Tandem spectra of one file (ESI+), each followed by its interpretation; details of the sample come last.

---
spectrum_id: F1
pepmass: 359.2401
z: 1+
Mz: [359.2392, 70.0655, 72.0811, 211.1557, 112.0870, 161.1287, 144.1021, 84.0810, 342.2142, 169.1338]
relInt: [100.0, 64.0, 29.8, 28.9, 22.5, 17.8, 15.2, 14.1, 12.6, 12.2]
annotation: ["precursor", "C4H8N+", "C4H10N+", "C10H19N4O+", "C5H10N3+", "C7H17N2O2+", "C7H14NO2+", "C5H10N+", "C15H28N5O4+ loss of NH3", "C9H17N2O+"]
Call: Likely formula C15H30N6O4 ([M+H]+, ion C15H31N6O4+). Confidence 0.99. RT = 149 s

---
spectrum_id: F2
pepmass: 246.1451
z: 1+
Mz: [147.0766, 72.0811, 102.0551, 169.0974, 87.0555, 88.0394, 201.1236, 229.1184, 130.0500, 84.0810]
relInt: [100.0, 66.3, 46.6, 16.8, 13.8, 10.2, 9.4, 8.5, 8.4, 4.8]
annotation: ["C5H11N2O3+ loss of C5H9NO", "C4H10N+", "C4H8NO2+", "C8H13N2O2+ loss of C2H7NO2", "C3H7N2O+", "C3H6NO2+", "C9H17N2O3+ loss of CH3NO", "C10H17N2O4+ loss of NH3", "C5H8NO3+", "C5H10N+"]
Call: Likely formula C10H19N3O4 ([M+H]+, ion C10H20N3O4+). Confidence 0.99. RT = 111 s.
Candidates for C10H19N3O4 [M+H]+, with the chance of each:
- H-Val-Gln-OH, CC(C)C(N)C(=O)NC(CCC(N)=O)C(=O)O, p=10%
- COC(=O)C(CC(N)=O)NC(=O)C(N)C(C)C (in silico), p=3%
- not listed, p=87%

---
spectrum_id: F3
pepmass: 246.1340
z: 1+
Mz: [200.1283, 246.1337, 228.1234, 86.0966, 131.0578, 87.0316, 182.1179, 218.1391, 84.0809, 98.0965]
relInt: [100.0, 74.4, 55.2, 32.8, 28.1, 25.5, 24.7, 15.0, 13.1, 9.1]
annotation: ["C10H18NO3+ loss of CH2O2", "precursor", "C11H18NO4+ loss of H2O", "C5H12N+", null, null, "C10H16NO2+ loss of CH2O2 + H2O", "C10H20NO4+ loss of CO", "C5H10N+", "C6H12N+"]
Call: The ion is C11H20NO5+. Likely class: Carboxylic acids and derivatives. Confidence 1.00. RT = 150 s

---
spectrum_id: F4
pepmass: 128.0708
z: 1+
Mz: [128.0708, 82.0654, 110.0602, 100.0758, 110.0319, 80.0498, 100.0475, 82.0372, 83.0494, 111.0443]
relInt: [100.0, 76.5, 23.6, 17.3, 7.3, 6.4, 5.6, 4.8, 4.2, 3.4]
annotation: ["precursor", "C5H8N+ loss of CH2O2", "C6H8NO+ loss of H2O", "C5H10NO+ loss of CO", null, "C5H6N+ loss of CH4O2", null, null, "C5H7O+ loss of CH3NO", "C6H7O2+ loss of NH3"]
Call: The ion is C6H10NO2+. Confidence 1.00. RT = 114 s

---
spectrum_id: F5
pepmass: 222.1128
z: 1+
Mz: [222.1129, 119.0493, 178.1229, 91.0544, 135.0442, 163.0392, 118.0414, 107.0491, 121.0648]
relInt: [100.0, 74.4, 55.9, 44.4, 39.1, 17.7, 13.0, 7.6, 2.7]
annotation: ["precursor", "C8H7O+", "C11H16NO+ loss of CO2", "C7H7+", "C8H7O2+ loss of C4H9NO", "C9H7O3+ loss of C3H9N", "C8H6O+•", "C7H7O+", null]
Call: The ion is C12H16NO3+. Confidence 1.00. RT = 127 s

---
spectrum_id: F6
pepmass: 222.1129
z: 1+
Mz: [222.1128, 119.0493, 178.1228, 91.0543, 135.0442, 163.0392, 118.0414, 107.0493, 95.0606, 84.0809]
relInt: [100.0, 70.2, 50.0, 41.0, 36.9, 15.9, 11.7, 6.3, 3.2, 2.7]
annotation: ["precursor", "C8H7O+", "C11H16NO+ loss of CO2", "C7H7+", "C8H7O2+ loss of C4H9NO", "C9H7O3+ loss of C3H9N", "C8H6O+•", "C7H7O+", null, null]
Call: The ion is C12H16NO3+. Confidence 1.00. RT = 136 s

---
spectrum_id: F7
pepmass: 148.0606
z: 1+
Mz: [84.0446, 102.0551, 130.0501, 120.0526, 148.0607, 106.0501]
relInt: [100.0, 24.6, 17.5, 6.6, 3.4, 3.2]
annotation: ["C4H6NO+ loss of CH2O2 + H2O", "C4H8NO2+ loss of CH2O2", "C5H8NO3+ loss of H2O", null, "precursor", null]
Call: Best structure, with high confidence: glutamic acid, NC(CCC(=O)O)C(=O)O (C5H9NO4, [M+H]+). Likely class: Carboxylic acids and derivatives. Confidence 0.92. RT = 122 s.
Candidates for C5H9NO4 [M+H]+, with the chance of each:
- glutamic acid, NC(CCC(=O)O)C(=O)O, p=92%
- not listed, p=8%

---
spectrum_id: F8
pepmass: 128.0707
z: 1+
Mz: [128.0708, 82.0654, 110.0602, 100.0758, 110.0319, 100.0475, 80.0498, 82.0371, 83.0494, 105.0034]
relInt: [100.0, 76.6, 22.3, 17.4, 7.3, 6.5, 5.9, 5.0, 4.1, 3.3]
annotation: ["precursor", "C5H8N+ loss of CH2O2", "C6H8NO+ loss of H2O", "C5H10NO+ loss of CO", null, null, "C5H6N+ loss of CH4O2", null, "C5H7O+ loss of CH3NO", null]
Call: The ion is C6H10NO2+. Possibly formed in the source. Confidence 1.00. RT = 134 s

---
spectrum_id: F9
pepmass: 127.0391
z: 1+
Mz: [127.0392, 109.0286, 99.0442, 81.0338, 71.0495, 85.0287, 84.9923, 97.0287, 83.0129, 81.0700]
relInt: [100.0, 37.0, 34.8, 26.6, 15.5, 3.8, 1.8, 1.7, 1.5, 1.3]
annotation: ["precursor", "C6H5O2+ loss of H2O", "C5H7O2+ loss of CO", "C5H5O+ loss of CH2O2", "C4H7O+ loss of C2O2", "C4H5O2+ loss of C2H2O", "C3HO3+ loss of C3H6", "C5H5O2+ loss of CH2O", "C4H3O2+ loss of C2H4O", null]
Call: The ion is C6H7O3+. Confidence 1.00. RT = 119 s

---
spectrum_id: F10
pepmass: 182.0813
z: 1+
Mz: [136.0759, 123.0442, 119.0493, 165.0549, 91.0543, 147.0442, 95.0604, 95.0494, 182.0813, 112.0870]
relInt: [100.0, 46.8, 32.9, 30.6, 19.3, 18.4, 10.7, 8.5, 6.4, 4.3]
annotation: ["C8H10NO+ loss of CH2O2", "C7H7O2+ loss of C2H5NO", "C8H7O+ loss of CH5NO2", "C9H9O3+ loss of NH3", "C7H7+ loss of C2H5NO3", "C9H7O2+ loss of H2O + NH3", null, "C6H7O+ loss of C3H5NO2", "precursor", null]
Call: The ion is C9H12NO3+. Likely class: Carboxylic acids and derivatives. Possibly formed in the source. Confidence 1.00. RT = 128 s

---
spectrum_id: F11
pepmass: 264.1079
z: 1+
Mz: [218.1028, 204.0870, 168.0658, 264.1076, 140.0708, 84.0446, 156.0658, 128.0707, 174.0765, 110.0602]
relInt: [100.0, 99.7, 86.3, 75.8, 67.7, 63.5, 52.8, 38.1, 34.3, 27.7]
annotation: ["C9H16NO5+ loss of CH2O2", "C8H14NO5+ loss of C2H4O2", "C8H10NO3+ loss of C2H8O4", "precursor", "C7H10NO2+", "C4H6NO+", "C7H10NO3+", "C6H10NO2+", "C7H12NO4+ loss of C3H6O3", "C6H8NO+"]
Call: Likely formula C10H17NO7 ([M+H]+, ion C10H18NO7+). Confidence 0.99. RT = 119 s.
Candidates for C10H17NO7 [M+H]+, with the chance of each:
- CC(O)C(NC(CCCC(=O)O)C(=O)O)C(=O)O, p=27%
- not listed, p=73%

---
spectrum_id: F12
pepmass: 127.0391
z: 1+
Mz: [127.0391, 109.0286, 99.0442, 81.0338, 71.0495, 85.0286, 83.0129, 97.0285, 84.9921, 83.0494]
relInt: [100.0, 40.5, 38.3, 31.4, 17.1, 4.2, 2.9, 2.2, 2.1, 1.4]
annotation: ["precursor", "C6H5O2+ loss of H2O", "C5H7O2+ loss of CO", "C5H5O+ loss of CH2O2", "C4H7O+ loss of C2O2", "C4H5O2+ loss of C2H2O", "C4H3O2+ loss of C2H4O", "C5H5O2+ loss of CH2O", "C3HO3+ loss of C3H6", null]
Call: The ion is C6H7O3+. Confidence 1.00. RT = 128 s

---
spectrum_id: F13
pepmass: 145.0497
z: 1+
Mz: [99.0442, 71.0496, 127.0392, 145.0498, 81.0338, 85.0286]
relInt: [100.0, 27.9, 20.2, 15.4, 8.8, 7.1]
annotation: ["C5H7O2+ loss of CH2O2", "C4H7O+ loss of C2H2O3", "C6H7O3+ loss of H2O", "precursor", "C5H5O+ loss of CH2O2 + H2O", "C4H5O2+ loss of C2H4O2"]
Call: The ion is C6H9O4+. Confidence 1.00. RT = 119 s

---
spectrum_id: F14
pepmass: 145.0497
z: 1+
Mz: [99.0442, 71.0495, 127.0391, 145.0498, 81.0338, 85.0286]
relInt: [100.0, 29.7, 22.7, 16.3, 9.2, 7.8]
annotation: ["C5H7O2+ loss of CH2O2", "C4H7O+ loss of C2H2O3", "C6H7O3+ loss of H2O", "precursor", "C5H5O+ loss of CH2O2 + H2O", "C4H5O2+ loss of C2H4O2"]
Call: The ion is C6H9O4+. Confidence 1.00. RT = 136 s

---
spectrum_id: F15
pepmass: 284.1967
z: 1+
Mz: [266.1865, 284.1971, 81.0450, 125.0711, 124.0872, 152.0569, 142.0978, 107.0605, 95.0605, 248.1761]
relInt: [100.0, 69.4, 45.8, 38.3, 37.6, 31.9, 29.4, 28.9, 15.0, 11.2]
annotation: ["C14H24N3O2+ loss of H2O", "precursor", "C4H5N2+", "C6H9N2O+", "C6H10N3+", null, "C6H12N3O+", "C6H7N2+", "C5H7N2+", "C14H22N3O+ loss of 2 H2O"]
Call: Likely formula C14H25N3O3 ([M+H]+, ion C14H26N3O3+). Confidence 0.99. RT = 118 s.
Candidates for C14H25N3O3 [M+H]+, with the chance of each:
- CCCCCC(O)CC(=O)NC(CO)Cc1cnc[nH]1 (in silico), p=7%
- CCC(O)CCCCC(=O)NC(CO)Cc1cnc[nH]1 (in silico), p=3%
- O=C(CCCCCCCO)NC(CO)Cc1cnc[nH]1 (in silico), p=3%
- not listed, p=87%

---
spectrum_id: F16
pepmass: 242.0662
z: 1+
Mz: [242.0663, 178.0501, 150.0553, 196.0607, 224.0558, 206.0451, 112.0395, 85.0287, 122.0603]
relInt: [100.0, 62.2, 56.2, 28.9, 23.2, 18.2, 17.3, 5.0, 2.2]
annotation: ["precursor", "C9H8NO3+ loss of CH2O2 + H2O", "C8H8NO2+ loss of C2H4O4", "C9H10NO4+ loss of CH2O2", "C10H10NO5+ loss of H2O", "C10H8NO4+ loss of 2 H2O", "C5H6NO2+", "C4H5O2+", null]
Call: Likely formula C10H11NO6 ([M+H]+, ion C10H12NO6+). Likely class: Carboxylic acids and derivatives. Confidence 0.89. RT = 113 s.
Candidates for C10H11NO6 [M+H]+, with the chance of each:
- 2-(3-methyl-2,5-dioxopyrrol-1-yl)pentanedioic acid, CC1=CC(=O)N(C(CCC(=O)O)C(=O)O)C1=O, p=42%
- 2-(4-methyl-2,5-dioxopyrrol-3-yl)pentanedioic acid, CC1=C(C(CCC(=O)O)C(=O)O)C(=O)NC1=O, p=4%
- not listed, p=54%

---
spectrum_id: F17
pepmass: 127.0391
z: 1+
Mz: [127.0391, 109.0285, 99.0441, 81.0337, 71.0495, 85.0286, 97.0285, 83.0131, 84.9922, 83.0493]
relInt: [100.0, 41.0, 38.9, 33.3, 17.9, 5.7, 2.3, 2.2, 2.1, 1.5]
annotation: ["precursor", "C6H5O2+ loss of H2O", "C5H7O2+ loss of CO", "C5H5O+ loss of CH2O2", "C4H7O+ loss of C2O2", "C4H5O2+ loss of C2H2O", "C5H5O2+ loss of CH2O", "C4H3O2+ loss of C2H4O", "C3HO3+ loss of C3H6", null]
Call: The ion is C6H7O3+. Confidence 1.00. RT = 137 s

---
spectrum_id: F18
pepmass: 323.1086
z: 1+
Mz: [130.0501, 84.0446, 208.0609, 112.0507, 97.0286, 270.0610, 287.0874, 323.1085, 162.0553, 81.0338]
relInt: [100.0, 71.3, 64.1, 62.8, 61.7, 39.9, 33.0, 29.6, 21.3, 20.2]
annotation: ["C5H8NO3+", "C4H6NO+", "C10H10NO4+", null, "C5H5O2+", "C11H12NO7+ loss of 2 H2O + NH3", "C11H15N2O7+ loss of 2 H2O", "precursor", "C9H8NO2+", "C5H5O+"]
Call: Likely formula C11H18N2O9 ([M+H]+, ion C11H19N2O9+). Likely class: Carboxylic acids and derivatives. Confidence 0.95. RT = 124 s

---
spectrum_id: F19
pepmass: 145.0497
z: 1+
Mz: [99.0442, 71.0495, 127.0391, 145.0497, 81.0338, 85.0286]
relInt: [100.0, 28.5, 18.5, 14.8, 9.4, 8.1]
annotation: ["C5H7O2+ loss of CH2O2", "C4H7O+ loss of C2H2O3", "C6H7O3+ loss of H2O", "precursor", "C5H5O+ loss of CH2O2 + H2O", "C4H5O2+ loss of C2H4O2"]
Call: The ion is C6H9O4+. Confidence 1.00. RT = 128 s

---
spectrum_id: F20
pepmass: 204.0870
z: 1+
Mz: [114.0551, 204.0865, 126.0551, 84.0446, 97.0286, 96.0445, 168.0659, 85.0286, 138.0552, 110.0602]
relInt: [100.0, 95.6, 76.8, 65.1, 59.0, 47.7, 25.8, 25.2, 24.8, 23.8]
annotation: ["C5H8NO2+ loss of C3H6O3", "precursor", "C6H8NO2+ loss of C2H6O3", "C4H6NO+", "C5H5O2+", "C5H6NO+", "C8H10NO3+ loss of 2 H2O", "C4H5O2+", "C7H8NO2+ loss of CH6O3", "C6H8NO+ loss of C2H6O4"]
Call: The ion is C8H14NO5+. Likely class: Organooxygen compounds. Confidence 1.00. RT = 135 s.
Candidates, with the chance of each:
- CC1=NC2C(O1)OC(CO)C(O)C2O as [M+H]+, p=20%
- N-acetylglucosamine, CC(=O)NC1C(O)OC(CO)C(O)C1O as [M+H-H2O]+, p=5%
- not listed, p=75%

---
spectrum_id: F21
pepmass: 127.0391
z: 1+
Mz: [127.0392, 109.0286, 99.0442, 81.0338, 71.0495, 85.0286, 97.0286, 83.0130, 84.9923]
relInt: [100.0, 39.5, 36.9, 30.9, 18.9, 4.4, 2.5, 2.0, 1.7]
annotation: ["precursor", "C6H5O2+ loss of H2O", "C5H7O2+ loss of CO", "C5H5O+ loss of CH2O2", "C4H7O+ loss of C2O2", "C4H5O2+ loss of C2H2O", "C5H5O2+ loss of CH2O", "C4H3O2+ loss of C2H4O", "C3HO3+ loss of C3H6"]
Call: The ion is C6H7O3+. Confidence 1.00. RT = 145 s

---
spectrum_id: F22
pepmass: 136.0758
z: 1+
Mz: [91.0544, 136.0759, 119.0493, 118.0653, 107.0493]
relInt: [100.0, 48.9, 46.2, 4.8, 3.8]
annotation: ["C7H7+ loss of CH3NO", "precursor", "C8H7O+ loss of NH3", "C8H8N+ loss of H2O", null]
Call: The ion is C8H10NO+. Possibly formed in the source. Confidence 1.00. RT = 120 s

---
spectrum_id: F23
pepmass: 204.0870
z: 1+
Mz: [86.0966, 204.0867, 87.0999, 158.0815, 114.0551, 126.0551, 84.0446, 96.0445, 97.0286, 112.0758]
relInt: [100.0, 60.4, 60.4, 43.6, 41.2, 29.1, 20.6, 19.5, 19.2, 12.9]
annotation: ["C5H12N+", "precursor", null, "C7H12NO3+ loss of CH2O2", "C5H8NO2+ loss of C3H6O3", "C6H8NO2+ loss of C2H6O3", "C4H6NO+", "C5H6NO+", "C5H5O2+", "C6H10NO+ loss of C2H4O4"]
Call: The ion is C8H14NO5+. Confidence 1.00. RT = 115 s.
Candidates, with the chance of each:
- CN(C=O)C1C(O)OC(CO)C(O)C1O as [M+H-H2O]+, p=14%
- CC1=NC2C(O1)OC(CO)C(O)C2O as [M+H]+, p=4%
- not listed, p=82%

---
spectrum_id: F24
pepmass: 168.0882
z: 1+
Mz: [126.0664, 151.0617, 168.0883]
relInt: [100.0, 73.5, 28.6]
annotation: ["C5H8N3O+ loss of CH2N2", "C6H7N4O+ loss of NH3", "precursor"]
Call: Likely formula C6H9N5O ([M+H]+, ion C6H10N5O+). Likely class: Diazines. Confidence 0.99. RT = 120 s

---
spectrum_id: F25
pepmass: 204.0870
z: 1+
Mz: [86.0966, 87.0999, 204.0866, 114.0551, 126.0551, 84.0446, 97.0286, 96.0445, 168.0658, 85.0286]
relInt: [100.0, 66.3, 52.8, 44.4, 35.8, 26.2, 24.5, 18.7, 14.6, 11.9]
annotation: ["C5H12N+", null, "precursor", "C5H8NO2+ loss of C3H6O3", "C6H8NO2+ loss of C2H6O3", "C4H6NO+", "C5H5O2+", "C5H6NO+", "C8H10NO3+ loss of 2 H2O", "C4H5O2+"]
Call: The ion is C8H14NO5+. Confidence 1.00. RT = 126 s.
Candidates, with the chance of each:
- CN(C=O)C1C(O)OC(CO)C(O)C1O as [M+H-H2O]+, p=14%
- CC1=NC2C(O1)OC(CO)C(O)C2O as [M+H]+, p=4%
- not listed, p=82%

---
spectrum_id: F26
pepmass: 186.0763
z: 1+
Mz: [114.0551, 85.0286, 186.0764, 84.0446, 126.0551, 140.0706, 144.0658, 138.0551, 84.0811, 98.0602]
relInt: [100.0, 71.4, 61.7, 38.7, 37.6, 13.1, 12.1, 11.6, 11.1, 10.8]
annotation: ["C5H8NO2+ loss of C3H4O2", "C4H5O2+", "precursor", "C4H6NO+", "C6H8NO2+ loss of C2H4O2", "C7H10NO2+ loss of CH2O2", "C6H10NO3+ loss of C2H2O", "C7H8NO2+ loss of CH4O2", "C5H10N+", "C5H8NO+ loss of C3H4O3"]
Call: The ion is C8H12NO4+. Confidence 1.00. RT = 132 s

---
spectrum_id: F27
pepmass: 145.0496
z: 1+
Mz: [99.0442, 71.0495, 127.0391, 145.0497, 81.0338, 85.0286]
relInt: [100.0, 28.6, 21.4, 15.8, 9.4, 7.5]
annotation: ["C5H7O2+ loss of CH2O2", "C4H7O+ loss of C2H2O3", "C6H7O3+ loss of H2O", "precursor", "C5H5O+ loss of CH2O2 + H2O", "C4H5O2+ loss of C2H4O2"]
Call: The ion is C6H9O4+. Confidence 1.00. RT = 145 s

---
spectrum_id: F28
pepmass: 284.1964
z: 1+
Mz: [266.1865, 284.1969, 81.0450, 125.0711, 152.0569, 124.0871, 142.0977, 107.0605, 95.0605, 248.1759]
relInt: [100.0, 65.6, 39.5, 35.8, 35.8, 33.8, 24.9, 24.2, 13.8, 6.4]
annotation: ["C14H24N3O2+ loss of H2O", "precursor", "C4H5N2+", "C6H9N2O+", null, "C6H10N3+", "C6H12N3O+", "C6H7N2+", "C5H7N2+", "C14H22N3O+ loss of 2 H2O"]
Call: Likely formula C14H25N3O3 ([M+H]+, ion C14H26N3O3+). Confidence 0.99. RT = 146 s.
Candidates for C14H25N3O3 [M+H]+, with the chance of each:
- CCCCCC(O)CC(=O)NC(CO)Cc1cnc[nH]1 (in silico), p=7%
- CCC(O)CCCCC(=O)NC(CO)Cc1cnc[nH]1 (in silico), p=3%
- O=C(CCCCCCCO)NC(CO)Cc1cnc[nH]1 (in silico), p=3%
- not listed, p=87%

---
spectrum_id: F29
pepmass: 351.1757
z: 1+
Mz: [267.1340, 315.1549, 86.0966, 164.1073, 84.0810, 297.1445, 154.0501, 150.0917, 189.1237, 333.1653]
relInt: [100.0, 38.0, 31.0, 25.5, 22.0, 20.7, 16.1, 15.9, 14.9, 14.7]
annotation: ["C13H19N2O4+ loss of CH8O4", "C14H23N2O6+ loss of 2 H2O", "C5H12N+", "C10H14NO+", "C5H10N+", "C14H21N2O5+ loss of 3 H2O", "C7H8NO3+", "C9H12NO+", "C8H17N2O3+", "C14H25N2O7+ loss of H2O"]
Call: Likely formula C14H26N2O8 ([M+H]+, ion C14H27N2O8+). Likely class: Carboxylic acids and derivatives. Confidence 0.98. RT = 146 s.
Candidates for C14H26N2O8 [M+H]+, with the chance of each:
- CC(C)CC(NCC(=O)C(O)C(O)C(O)CO)C(=O)NCC(=O)O (in silico), p=10%
- CC(C)CC(NC(C=O)C(O)C(O)C(O)CO)C(=O)NCC(=O)O (in silico), p=3%
- not listed, p=87%

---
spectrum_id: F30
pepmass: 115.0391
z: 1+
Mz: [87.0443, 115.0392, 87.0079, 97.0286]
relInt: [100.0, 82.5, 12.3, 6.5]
annotation: ["C4H7O2+ loss of CO", "precursor", "C3H3O3+ loss of C2H4", "C5H5O2+ loss of H2O"]
Call: The ion is C5H7O3+. Confidence 1.00. RT = 117 s

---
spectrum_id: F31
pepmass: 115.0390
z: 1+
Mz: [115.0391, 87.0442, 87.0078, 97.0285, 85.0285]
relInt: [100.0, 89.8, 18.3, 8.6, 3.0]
annotation: ["precursor", "C4H7O2+ loss of CO", "C3H3O3+ loss of C2H4", "C5H5O2+ loss of H2O", null]
Call: The ion is C5H7O3+. Confidence 1.00. RT = 139 s

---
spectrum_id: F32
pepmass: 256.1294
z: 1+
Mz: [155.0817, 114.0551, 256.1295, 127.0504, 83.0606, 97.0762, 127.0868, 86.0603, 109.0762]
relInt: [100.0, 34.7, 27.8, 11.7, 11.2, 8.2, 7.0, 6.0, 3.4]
annotation: ["C7H11N2O2+", "C5H8NO2+", "precursor", "C5H7N2O2+", "C4H7N2+", "C5H9N2+", "C6H11N2O+", "C4H8NO+", null]
Call: The ion is C11H18N3O4+. Likely class: Carboxylic acids and derivatives. Confidence 0.96. RT = 134 s

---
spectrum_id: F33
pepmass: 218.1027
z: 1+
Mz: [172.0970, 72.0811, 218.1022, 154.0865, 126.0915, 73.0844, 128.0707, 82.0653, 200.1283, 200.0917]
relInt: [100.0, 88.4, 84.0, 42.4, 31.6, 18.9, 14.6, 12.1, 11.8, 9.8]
annotation: ["C8H14NO3+ loss of CH2O2", "C4H10N+", "precursor", "C8H12NO2+ loss of CH2O2 + H2O", "C7H12NO+ loss of C2H4O4", null, "C6H10NO2+ loss of C3H6O3", "C5H8N+", null, "C9H14NO4+ loss of H2O"]
Call: Likely formula C9H15NO5 ([M+H]+, ion C9H16NO5+). Likely class: Carboxylic acids and derivatives. Confidence 0.98. RT = 135 s.
Candidates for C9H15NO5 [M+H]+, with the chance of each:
- 6-amino-3,3-dimethyl-2-oxoheptanedioic acid, CC(C)(CCC(N)C(=O)O)C(=O)C(=O)O, p=12%
- NC(CCCCCC(=O)C(=O)O)C(=O)O (in silico), p=8%
- 2-amino-8-hydroxy-6,7-dioxononanoic acid, CC(O)C(=O)C(=O)CCCC(N)C(=O)O, p=5%
- not listed, p=75%

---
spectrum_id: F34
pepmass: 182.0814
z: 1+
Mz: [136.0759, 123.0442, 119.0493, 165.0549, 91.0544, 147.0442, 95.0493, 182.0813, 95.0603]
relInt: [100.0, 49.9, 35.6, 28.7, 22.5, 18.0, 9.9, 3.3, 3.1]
annotation: ["C8H10NO+ loss of CH2O2", "C7H7O2+ loss of C2H5NO", "C8H7O+ loss of CH5NO2", "C9H9O3+ loss of NH3", "C7H7+ loss of C2H5NO3", "C9H7O2+ loss of H2O + NH3", "C6H7O+ loss of C3H5NO2", "precursor", null]
Call: The ion is C9H12NO3+. Likely class: Carboxylic acids and derivatives. Confidence 1.00. RT = 119 s

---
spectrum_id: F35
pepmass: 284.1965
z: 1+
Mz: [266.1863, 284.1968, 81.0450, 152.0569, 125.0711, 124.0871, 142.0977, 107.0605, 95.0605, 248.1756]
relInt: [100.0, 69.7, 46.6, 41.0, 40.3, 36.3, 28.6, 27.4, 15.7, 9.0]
annotation: ["C14H24N3O2+ loss of H2O", "precursor", "C4H5N2+", null, "C6H9N2O+", "C6H10N3+", "C6H12N3O+", "C6H7N2+", "C5H7N2+", "C14H22N3O+ loss of 2 H2O"]
Call: Likely formula C14H25N3O3 ([M+H]+, ion C14H26N3O3+). Confidence 0.98. RT = 137 s.
Candidates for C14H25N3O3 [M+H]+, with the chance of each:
- CCCCCC(O)CC(=O)NC(CO)Cc1cnc[nH]1 (in silico), p=7%
- CCC(O)CCCCC(=O)NC(CO)Cc1cnc[nH]1 (in silico), p=3%
- O=C(CCCCCCCO)NC(CO)Cc1cnc[nH]1 (in silico), p=3%
- not listed, p=87%

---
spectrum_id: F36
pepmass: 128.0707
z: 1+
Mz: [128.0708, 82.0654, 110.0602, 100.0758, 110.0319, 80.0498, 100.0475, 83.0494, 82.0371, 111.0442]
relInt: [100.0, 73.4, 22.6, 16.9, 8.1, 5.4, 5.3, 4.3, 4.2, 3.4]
annotation: ["precursor", "C5H8N+ loss of CH2O2", "C6H8NO+ loss of H2O", "C5H10NO+ loss of CO", null, "C5H6N+ loss of CH4O2", null, "C5H7O+ loss of CH3NO", null, "C6H7O2+ loss of NH3"]
Call: The ion is C6H10NO2+. Confidence 1.00. RT = 125 s

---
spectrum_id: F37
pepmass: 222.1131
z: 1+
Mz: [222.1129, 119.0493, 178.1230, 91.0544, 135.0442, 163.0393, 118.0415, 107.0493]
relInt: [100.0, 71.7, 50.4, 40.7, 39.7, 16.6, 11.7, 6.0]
annotation: ["precursor", "C8H7O+", "C11H16NO+ loss of CO2", "C7H7+", "C8H7O2+ loss of C4H9NO", "C9H7O3+ loss of C3H9N", "C8H6O+•", "C7H7O+"]
Call: The ion is C12H16NO3+. Confidence 1.00. RT = 145 s

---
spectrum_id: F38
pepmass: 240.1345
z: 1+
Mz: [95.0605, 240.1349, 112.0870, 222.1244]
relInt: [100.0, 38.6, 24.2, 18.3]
annotation: ["C5H7N2+", "precursor", "C5H10N3+", "C11H16N3O2+ loss of H2O"]
Call: Likely formula C11H17N3O3 ([M+H]+, ion C11H18N3O3+). Likely class: Fatty Acyls. Confidence 1.00. RT = 136 s

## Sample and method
Sample origin: Solanum lycopersicum
Acquired on: Q Exactive
Run details: material: Locular Tissue; extract: methanol-water (1:1); method: Scherzo column, positive ESI, Q Exactive
Study: Tomato Endophyte Positive Mode
Accession: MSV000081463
